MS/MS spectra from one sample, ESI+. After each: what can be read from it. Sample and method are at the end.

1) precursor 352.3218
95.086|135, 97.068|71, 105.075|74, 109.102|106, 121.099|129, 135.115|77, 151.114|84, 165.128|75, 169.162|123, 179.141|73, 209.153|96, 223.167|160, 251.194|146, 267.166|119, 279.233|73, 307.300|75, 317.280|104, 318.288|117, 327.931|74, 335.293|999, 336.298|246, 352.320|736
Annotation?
Best ion formula, uncertain: C22H42NO2+. (p = 0.64). RT = 11.2 min.
Peak assignments: 352.320 = precursor; 335.293 = C22H39O2+ (NH3 lost); 317.280 = C22H37O+ (H2O + NH3 lost); 307.300 = C21H39O+ (CH3NO lost); 279.233 = C18H31O2+ (C4H11N lost); 223.167 = C14H23O2+ (C8H19N lost); 209.153 = C13H21O2+ (C9H21N lost); 179.141 = C12H19O+ (C10H23NO lost); 165.128 = C11H17O+ (C11H25NO lost); 135.115 = C10H15+; 121.099 = C9H13+; 109.102 = C8H13+; 95.086 = C7H11+

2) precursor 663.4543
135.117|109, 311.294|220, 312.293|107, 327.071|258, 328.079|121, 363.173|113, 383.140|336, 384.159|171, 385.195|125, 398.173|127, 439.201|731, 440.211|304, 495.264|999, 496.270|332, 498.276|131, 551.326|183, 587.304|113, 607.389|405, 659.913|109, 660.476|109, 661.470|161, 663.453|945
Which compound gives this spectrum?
Composition C42H64O4P+; not identified further. (p = 0.97). RT = 13.1 min.
Chance of each structure for C42H63O4P [M+H]+: 20% Tris(2,4-di-tert-butylphenyl)phosphate, CC(C)(C)c1ccc(OP(=O)(Oc2ccc(C(C)(C)C)cc2C(C)(C)C)Oc2ccc(C(C)(C)C)cc2C(C)(C)C)c(C(C)(C)C)c1; 6% CC(C)(C)c1cc(OP(=O)(Oc2ccc(C(C)(C)C)cc2C(C)(C)C)Oc2ccc(C(C)(C)C)cc2C(C)(C)C)cc(C(C)(C)C)c1; 3% tris(2,6-ditert-butylphenyl) phosphate, CC(C)(C)c1cccc(C(C)(C)C)c1OP(=O)(Oc1c(C(C)(C)C)cccc1C(C)(C)C)Oc1c(C(C)(C)C)cccc1C(C)(C)C; 71% not listed
Peak assignments: 663.453 = precursor; 607.389 = C38H56O4P+ (C4H8 lost); 551.326 = C34H48O4P+ (C8H16 lost); 495.264 = C30H40O4P+ (C12H24 lost); 439.201 = C26H32O4P+; 385.195 = C23H30O3P+; 383.140 = C22H24O4P+; 135.117 = C10H15+

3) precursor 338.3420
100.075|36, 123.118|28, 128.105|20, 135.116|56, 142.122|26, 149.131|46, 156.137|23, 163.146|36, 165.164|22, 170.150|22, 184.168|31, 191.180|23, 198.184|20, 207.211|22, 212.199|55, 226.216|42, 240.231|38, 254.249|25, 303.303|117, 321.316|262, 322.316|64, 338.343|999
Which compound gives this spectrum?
C22H43NO, [M+H]+: FA 22:1 amide or an isomer (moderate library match). RT = 13.2 min.
Peak assignments: 338.343 = precursor; 321.316 = C22H41O+ (NH3 lost); 303.303 = C22H39+ (H2O + NH3 lost); 254.249 = C16H32NO+ (C6H12 lost); 240.231 = C15H30NO+ (C7H14 lost); 226.216 = C14H28NO+ (C8H16 lost); 212.199 = C13H26NO+ (C9H18 lost); 207.211 = C15H27+ (C7H17NO lost); 198.184 = C12H24NO+ (C10H20 lost); 184.168 = C11H22NO+ (C11H22 lost); 165.164 = C12H21+ (C10H23NO lost); 163.146 = C12H19+ (C10H25NO lost); 156.137 = C9H18NO+ (C13H26 lost); 149.131 = C11H17+ (C11H27NO lost); 142.122 = C8H16NO+ (C14H28 lost); 135.116 = C10H15+; 128.105 = C7H14NO+; 123.118 = C9H15+

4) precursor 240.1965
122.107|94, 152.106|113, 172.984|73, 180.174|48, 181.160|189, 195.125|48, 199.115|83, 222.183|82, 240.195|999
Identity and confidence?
Best ion formula, uncertain: C14H26NO2+. (p = 0.66). RT = 13.6 min.
Peak assignments: 240.195 = precursor; 222.183 = C14H24NO+ (H2O lost); 181.160 = C12H21O+ (C2H5NO lost); 180.174 = C12H22N+ (C2H4O2 lost); 152.106 = C9H14NO+ (C5H12O lost)

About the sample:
Sample origin: Lactobacillus fermentum
MS platform: maXis
Preparation in this study: Biofilm ethyl acetate extraction, then acetonitrile/methanol; UHPLC Kinetex C18 with maXis qTOF, positive ESI, m/z 100-2000, data-dependent MS/MS.
Material: biofilm extract
Title: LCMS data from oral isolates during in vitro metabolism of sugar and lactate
